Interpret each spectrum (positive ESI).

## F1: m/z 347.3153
151.096	383 "C6H15O4+"
133.086	213
107.070	66 "C4H11O3+"
97.101	43 "C7H13+"
89.060	999
85.101	149 "C6H13+"
83.086	32
Assignment: The ion is C20H43O4+. RT 680 s.

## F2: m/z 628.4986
628.502	29 "C32H70NO10+ precursor"
611.473	75 "C32H67O10+ (NH3 lost)"
415.253	51 "C18H39O10+"
355.071	28
329.305	40 "C20H41O3+"
301.059	28
299.061	41
285.279	62 "C18H37O2+"
221.138	41 "C10H21O5+"
177.112	214 "C8H17O4+"
133.086	554 "C6H13O3+"
117.091	70 "C6H13O2+"
111.117	36 "C8H15+"
97.101	58 "C7H13+"
89.060	999 "C4H9O2+"
87.044	61 "C4H7O2+"
85.101	149 "C6H13+"
83.086	45 "C6H11+"
Assignment: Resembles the [M+NH4]+ spectrum of Polidocanol (CCCCCCCCCCCCOCCOCCOCCOCCOCCOCCOCCOCCOCCO, m/z 600.4681); the precursor differs by +C2H4. Likely C32H66O10, observed as [M+NH4]+. Probably C2H4 more (chain two carbons longer, or two methyls); the site is not known. Treat the relationship as a lead only. RT 676 s.

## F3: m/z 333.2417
333.242	999 "C21H33O3+ precursor"
315.231	375 "C21H31O2+ (H2O lost)"
171.117	406 "C13H15+"
159.116	355 "C12H15+"
145.101	411 "C11H13+"
133.101	404 "C10H13+"
131.086	453 "C10H11+"
122.978	380
119.085	836 "C9H11+"
109.101	725 "C8H13+"
107.085	636 "C8H11+"
105.070	343 "C8H9+"
104.968	384
95.085	581 "C7H11+"
93.070	417 "C7H9+"
91.054	388 "C7H7+"
81.070	658 "C6H9+"
80.948	487
Assignment: The ion is C21H33O3+. RT 643 s.

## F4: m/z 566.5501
548.539	999 "C36H70NO2+ (H2O lost)"
530.531	58 "C36H68NO+ (2 H2O lost)"
356.355	76
338.341	374 "C22H44NO+"
320.330	170 "C22H42N+"
311.313	223
310.305	158
283.282	223
282.276	206
281.294	68
228.232	323 "C14H30NO+"
135.117	60 "C10H15+"
121.101	109 "C9H13+"
109.101	59 "C8H13+"
95.085	111 "C7H11+"
93.070	68 "C7H9+"
81.070	101 "C6H9+"
79.054	69 "C6H7+"
Assignment: Ion C36H72NO3+, likely [M+H]+ of C36H71NO3; structure open. RT 745 s.

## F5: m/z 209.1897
209.190	999 "C14H25O+ precursor"
191.179	32 "C14H23+ (H2O lost)"
139.111	47 "C9H15O+ (C5H10 lost)"
135.116	27 "C10H15+ (C4H10O lost)"
125.096	29 "C8H13O+ (C6H12 lost)"
121.101	62 "C9H13+ (C5H12O lost)"
113.096	224 "C7H13O+ (C7H12 lost)"
111.080	215 "C7H11O+ (C7H14 lost)"
109.101	39 "C8H13+"
107.085	90 "C8H11+"
97.101	32 "C7H13+"
97.065	38 "C6H9O+"
95.085	386 "C7H11+"
93.070	58 "C7H9+"
85.101	201 "C6H13+"
83.049	22 "C5H7O+"
82.945	25
81.070	47 "C6H9+"
Assignment: The ion is C14H25O+. RT 641 s.

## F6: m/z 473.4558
447.346	77
419.424	233 "C29H55O+ (3 H2O lost)"
401.414	101 "C29H53+ (H8O4 lost)"
359.366	95 "C26H47+"
151.148	81 "C11H19+"
149.132	77 "C11H17+"
137.132	180 "C10H17+"
135.117	117 "C10H15+"
125.132	156 "C9H17+"
123.117	374 "C9H15+"
121.101	126 "C9H13+"
111.117	399 "C8H15+"
109.101	714 "C8H13+"
97.101	680 "C7H13+"
95.085	999 "C7H11+"
85.101	92 "C6H13+"
83.086	508 "C6H11+"
81.070	753 "C6H9+"
Assignment: Ion C29H61O4+, likely [M+H]+ of C29H60O4; structure open. RT 748 s.

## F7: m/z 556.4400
539.414	107 "C28H59O9+ (NH3 lost)"
371.227	49 "C16H35O9+"
301.273	55 "C18H37O3+"
257.247	87 "C16H33O2+"
221.138	21
194.109	21
177.112	216 "C8H17O4+"
133.086	618 "C6H13O3+"
130.086	21
117.091	60 "C6H13O2+"
107.070	37
97.101	60 "C7H13+"
89.060	999 "C4H9O2+"
87.044	66 "C4H7O2+"
85.101	208 "C6H13+"
Assignment: The ion is C28H62NO9+. RT 687 s.

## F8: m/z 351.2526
351.252	368 "C21H35O4+ precursor"
319.226	999 "C20H31O3+ (CH4O lost)"
181.122	188 "C11H17O2+"
165.091	62 "C10H13O2+"
163.111	110 "C11H15O+"
153.127	86 "C10H17O+"
151.111	136 "C10H15O+"
149.096	241 "C10H13O+"
147.117	55 "C11H15+"
137.096	70 "C9H13O+"
135.116	54 "C10H15+"
121.101	177 "C9H13+"
119.085	50 "C9H11+"
109.101	62 "C8H13+"
107.085	100 "C8H11+"
95.085	63 "C7H11+"
93.070	88 "C7H9+"
81.070	77 "C6H9+"
Assignment: Ion C21H35O4+, likely [M+H]+ of C21H34O4; structure open. RT 635 s.

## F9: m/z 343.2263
343.225	140 "C22H31O3+ precursor"
283.205	999 "C20H27O+ (C2H4O2 lost)"
255.211	133 "C19H27+ (C3H4O3 lost)"
241.158	117 "C17H21O+"
227.143	399 "C16H19O+"
199.148	223 "C15H19+"
185.132	135 "C14H17+"
185.096	126 "C13H13O+"
171.116	125 "C13H15+"
171.080	190 "C12H11O+"
157.101	188 "C12H13+"
145.101	119 "C11H13+"
143.085	153 "C11H11+"
119.085	153 "C9H11+"
109.101	114 "C8H13+"
107.085	125 "C8H11+"
95.085	166 "C7H11+"
81.070	117 "C6H9+"
Assignment: The ion is C22H31O3+. RT 663 s.

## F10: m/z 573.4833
316.247	312 "C17H34NO4+"
298.237	999 "C17H32NO3+"
252.232	31
223.205	90 "C15H27O+"
205.195	100 "C15H25+"
149.132	120 "C11H17+"
135.117	110 "C10H15+"
123.117	63 "C9H15+"
121.101	68 "C9H13+"
109.101	88 "C8H13+"
107.085	32
97.101	57 "C7H13+"
97.065	21
95.085	68 "C7H11+"
93.070	27
83.085	72 "C6H11+"
81.070	52 "C6H9+"
76.039	734 "C2H6NO2+"
Assignment: The ion is C32H65N2O6+. RT 748 s.

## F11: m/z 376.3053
309.242	167 "C19H33O3+ (CH9NO2 lost)"
295.225	846 "C18H31O3+ (C2H11NO2 lost)"
277.215	383 "C18H29O2+ (C2H13NO3 lost)"
147.117	72 "C11H15+"
145.086	304 "C7H13O3+"
131.070	259 "C6H11O3+"
127.075	727 "C7H11O2+"
123.116	91 "C9H15+"
121.101	89 "C9H13+"
113.059	999 "C6H9O2+"
109.101	454 "C8H13+"
101.059	89 "C5H9O2+"
97.101	83 "C7H13+"
95.085	545 "C7H11+"
95.049	294 "C6H7O+"
85.065	412 "C5H9O+"
83.085	134 "C6H11+"
81.070	236 "C6H9+"
Assignment: Ion C20H42NO5+, likely [M+NH4]+ of C20H38O5; structure open. RT 645 s.

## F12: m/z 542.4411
316.247	41 "C17H34NO4+"
302.229	133
298.237	225 "C17H32NO3+"
284.221	668 "C16H30NO3+"
209.190	136 "C14H25O+"
199.169	206 "C12H23O2+"
191.179	152 "C14H23+"
149.132	36
135.117	138 "C10H15+"
121.101	215 "C9H13+"
109.101	140 "C8H13+"
107.086	37
97.101	47 "C7H13+"
95.085	134 "C7H11+"
93.070	39
83.085	153 "C6H11+"
81.070	99 "C6H9+"
76.039	999 "C2H6NO2+"
Assignment: Ion C31H60NO6+, likely [M+H]+ of C31H59NO6; structure open. Class: Carboxylic acids and derivatives. RT 734 s.

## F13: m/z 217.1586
217.158	999 "C15H21O+ precursor"
199.148	136 "C15H19+ (H2O lost)"
184.124	22 "C14H16+•"
175.148	26 "C13H19+ (C2H2O lost)"
175.112	10 "C12H15O+ (C3H6 lost)"
173.132	22 "C13H17+ (C2H4O lost)"
171.116	184 "C13H15+ (C2H6O lost)"
170.108	26 "C13H14+•"
161.096	27 "C11H13O+ (C4H8 lost)"
159.117	20 "C12H15+ (C3H6O lost)"
157.101	47 "C12H13+ (C3H8O lost)"
156.093	14
147.117	7
143.085	23 "C11H11+ (C4H10O lost)"
133.101	32 "C10H13+ (C5H8O lost)"
119.085	16 "C9H11+ (C6H10O lost)"
90.977	32
80.948	109
Assignment: The ion is C15H21O+. RT 636 s.

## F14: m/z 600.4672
583.440	102 "C30H63O10+ (NH3 lost)"
447.348	32
415.254	42 "C18H39O10+"
301.272	48
257.247	87 "C16H33O2+"
221.138	36
177.112	193 "C8H17O4+"
133.086	599 "C6H13O3+"
117.091	88 "C6H13O2+"
111.117	34
105.070	31
99.117	31
97.101	54 "C7H13+"
89.060	999 "C4H9O2+"
87.044	59 "C4H7O2+"
85.101	166 "C6H13+"
83.085	31
81.070	30
Assignment: Ion C30H66NO10+, likely [M+NH4]+ of C30H62O10; structure open. Class: Organooxygen compounds. RT 649 s.
Structure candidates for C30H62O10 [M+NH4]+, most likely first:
CCCCCCCCCCOCC(C)OCC(C)OCCOCCOCCOCCOCCOCCOCCO 51%
Polidocanol, CCCCCCCCCCCCOCCOCCOCCOCCOCCOCCOCCOCCOCCO 3%
something else 46%

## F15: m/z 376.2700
358.277	90
335.218	210
320.222	443
264.159	326
239.200	203 "C15H27O2+"
179.179	611 "C13H23+"
137.132	92 "C10H17+"
133.101	185 "C10H13+"
123.117	720 "C9H15+"
121.101	168 "C9H13+"
119.086	96 "C9H11+"
109.101	999 "C8H13+"
100.112	410
97.101	217 "C7H13+"
95.085	741 "C7H11+"
93.070	179 "C7H9+"
83.085	175 "C6H11+"
81.070	683 "C6H9+"
Assignment: The ion is C19H38NO6+. RT 632 s.

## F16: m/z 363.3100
363.307	49 "C20H43O5+ precursor"
348.053	26
251.046	148
195.122	218 "C8H19O5+"
177.112	69
151.096	55 "C6H15O4+"
133.086	374
121.101	25
109.101	32
107.085	22
107.070	69 "C4H11O3+"
97.101	40
95.086	29
93.070	21
89.060	999
85.101	170 "C6H13+"
83.085	25
81.070	24
Assignment: The ion is C20H43O5+. RT 653 s.

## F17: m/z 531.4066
411.307	47
345.209	78 "C18H33O4S+"
123.011	51 "C3H7O3S+"
111.117	85 "C8H15+"
105.000	999 "C3H5O2S+"
97.101	93 "C7H13+"
85.101	110 "C6H13+"
83.085	49 "C6H11+"
77.006	47 "C2H5OS+"
Assignment: Ion C30H59O5S+, likely [M+H]+ of C30H58O5S; structure open. RT 669 s.
Structure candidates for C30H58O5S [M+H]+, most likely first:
Didodecyl 3,3'-sulphinylbispropionate, CCCCCCCCCCCCOC(=O)CC[S+]([O-])CCC(=O)OCCCCCCCCCCCC 44%
CCCCCCCCCCCCOC(=O)CCSCCC(=O)OCCCCCCC(O)CCCCC 4%
CCCCCCCCCCCCOC(=O)CCSCC(O)C(=O)OCCCCCCCCCCCC 3%
CCCCCCCCCCCCOC(=O)CCSCCC(=O)OCCCCCCCCCCCCO (in silico) 3%
something else 46%

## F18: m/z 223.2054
223.205	999 "C15H27O+ precursor"
167.143	27 "C11H19O+ (C4H8 lost)"
153.127	75 "C10H17O+ (C5H10 lost)"
139.111	19 "C9H15O+ (C6H12 lost)"
135.116	22 "C10H15+ (C5H12O lost)"
125.096	165 "C8H13O+ (C7H14 lost)"
121.101	33 "C9H13+"
113.096	18 "C7H13O+"
111.080	31 "C7H11O+"
109.101	45 "C8H13+"
107.085	48 "C8H11+"
97.065	41 "C6H9O+"
95.085	35 "C7H11+"
93.070	21 "C7H9+"
85.101	24 "C6H13+"
83.085	27 "C6H11+"
83.049	16 "C5H7O+"
81.070	23 "C6H9+"
Assignment: Ion C15H27O+, likely [M+H]+ of C15H26O; structure open. RT 651 s.
Structure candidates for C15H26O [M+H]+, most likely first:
3-heptyl-5,5-dimethylcyclohex-2-en-1-one, CCCCCCCC1=CC(=O)CC(C)(C)C1 43%
something else 57%

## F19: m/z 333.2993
315.231	42
151.096	511 "C6H15O4+"
133.085	188
130.086	22
123.117	46 "C9H15+"
122.979	36
121.101	39
119.085	44 "C9H11+"
109.101	52 "C8H13+"
107.085	49 "C8H11+"
107.070	75 "C4H11O3+"
105.070	36
104.968	36
95.085	74 "C7H11+"
89.060	999
85.101	331 "C6H13+"
83.085	39
81.070	62 "C6H9+"
Assignment: Ion C19H41O4+, likely [M+H]+ of C19H40O4; structure open. RT 657 s.
Structure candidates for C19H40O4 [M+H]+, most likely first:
2-[2-(2-tridecoxyethoxy)ethoxy]ethanol, CCCCCCCCCCCCCOCCOCCOCCO 51%
something else 49%

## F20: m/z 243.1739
243.174	999 "C17H23O+ precursor"
225.163	24 "C17H21+ (H2O lost)"
201.127	13 "C14H17O+ (C3H6 lost)"
187.112	11 "C13H15O+ (C4H8 lost)"
185.132	25 "C14H17+ (C3H6O lost)"
183.116	16 "C14H15+ (C3H8O lost)"
173.131	13 "C13H17+ (C4H6O lost)"
173.096	36 "C12H13O+ (C5H10 lost)"
159.117	29 "C12H15+ (C5H8O lost)"
145.101	134 "C11H13+ (C6H10O lost)"
137.096	12 "C9H13O+"
133.101	37 "C10H13+"
133.064	41 "C9H9O+"
123.080	10 "C8H11O+"
119.085	50 "C9H11+"
109.101	42 "C8H13+"
105.070	27 "C8H9+"
95.085	24 "C7H11+"
Assignment: The ion is C17H23O+. RT 626 s.

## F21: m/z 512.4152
495.388	160 "C26H55O8+ (NH3 lost)"
447.346	29
327.200	78 "C14H31O8+"
301.273	41
257.247	61 "C16H33O2+"
239.149	24
221.139	27
177.112	149 "C8H17O4+"
169.195	24
133.086	550 "C6H13O3+"
117.091	58 "C6H13O2+"
111.117	34
99.117	28
97.101	62 "C7H13+"
89.060	999 "C4H9O2+"
87.044	33
85.101	171 "C6H13+"
83.086	22
Assignment: The ion is C26H58NO8+. RT 685 s.

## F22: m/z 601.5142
343.205	41
342.202	31
316.248	318 "C17H34NO4+"
298.237	999 "C17H32NO3+"
223.206	59 "C15H27O+"
205.195	64 "C15H25+"
149.132	143 "C11H17+"
135.117	60 "C10H15+"
123.116	36
121.101	45 "C9H13+"
109.101	114 "C8H13+"
97.101	41 "C7H13+"
95.085	52 "C7H11+"
83.086	42 "C6H11+"
81.070	46 "C6H9+"
79.061	23
76.039	552 "C2H6NO2+"
Assignment: Precursor ion composition C34H69N2O6+; no structure assigned. RT 750 s.

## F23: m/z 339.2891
321.277	806 "C21H37O2+ (H2O lost)"
303.268	282 "C21H35O+ (2 H2O lost)"
163.148	287 "C12H19+"
151.148	426 "C11H19+"
149.132	455 "C11H17+"
147.117	246 "C11H15+"
137.096	294 "C9H13O+"
135.117	354 "C10H15+"
123.117	606 "C9H15+"
121.101	437 "C9H13+"
119.085	275 "C9H11+"
111.080	291 "C7H11O+"
109.101	999 "C8H13+"
107.085	331 "C8H11+"
95.085	781 "C7H11+"
93.070	240 "C7H9+"
83.086	349 "C6H11+"
81.070	505 "C6H9+"
Assignment: The ion is C21H39O3+. RT 645 s.

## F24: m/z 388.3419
371.226	22
259.189	47 "C14H27O4+"
241.180	29
147.065	999 "C6H11O4+"
133.086	66
129.054	859 "C6H9O3+"
111.044	449 "C6H7O2+"
101.060	385 "C5H9O2+"
89.059	54
83.049	25
Assignment: C22H42O4, seen as [M+NH4]+; assigned to Di(2-ethylhexyl) adipate, CCCCC(CC)COC(=O)CCCCC(=O)OCC(CC)CCCC. RT 712 s.
Structure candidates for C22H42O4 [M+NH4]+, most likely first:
Di(2-ethylhexyl) adipate, CCCCC(CC)COC(=O)CCCCC(=O)OCC(CC)CCCC 92%
something else 8%

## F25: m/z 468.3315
433.294	856 "C26H41O5+ (H2O + NH3 lost)"
273.220	114 "C19H29O+"
175.148	112 "C13H19+"
143.070	999 "C7H11O3+"
135.117	129 "C10H15+"
133.101	139 "C10H13+"
133.086	157
125.059	194 "C7H9O2+"
121.101	155 "C9H13+"
119.085	112 "C9H11+"
109.101	124 "C8H13+"
107.085	151 "C8H11+"
105.070	112 "C8H9+"
97.065	133 "C6H9O+"
95.085	204 "C7H11+"
89.060	261
83.049	246 "C5H7O+"
81.070	189 "C6H9+"
Assignment: Ion C26H46NO6+, likely [M+NH4]+ of C26H42O6; structure open. RT 656 s.

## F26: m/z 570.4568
570.457	34 "C29H64NO9+ precursor"
553.430	101 "C29H61O9+ (NH3 lost)"
371.226	77 "C16H35O9+"
315.289	38
271.262	58 "C17H35O2+"
227.200	345 "C14H27O2+"
177.112	194 "C8H17O4+"
133.086	564 "C6H13O3+"
117.091	66 "C6H13O2+"
111.117	34
109.101	44 "C8H13+"
97.101	48 "C7H13+"
95.085	36
89.060	999 "C4H9O2+"
87.044	57 "C4H7O2+"
85.101	164 "C6H13+"
83.086	43 "C6H11+"
81.070	41 "C6H9+"
Assignment: Ion C29H64NO9+, likely [M+NH4]+ of C29H60O9; structure open. RT 664 s.
Structure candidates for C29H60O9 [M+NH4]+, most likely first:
CCCCCCCCCCCCCOCCOCCOCCOCCOCCOCCOCCOCCO 30%
CC(C)CCCCCCCCCCOCCOCCOCCOCCOCCOCCOCCOCCO 7%
something else 63%
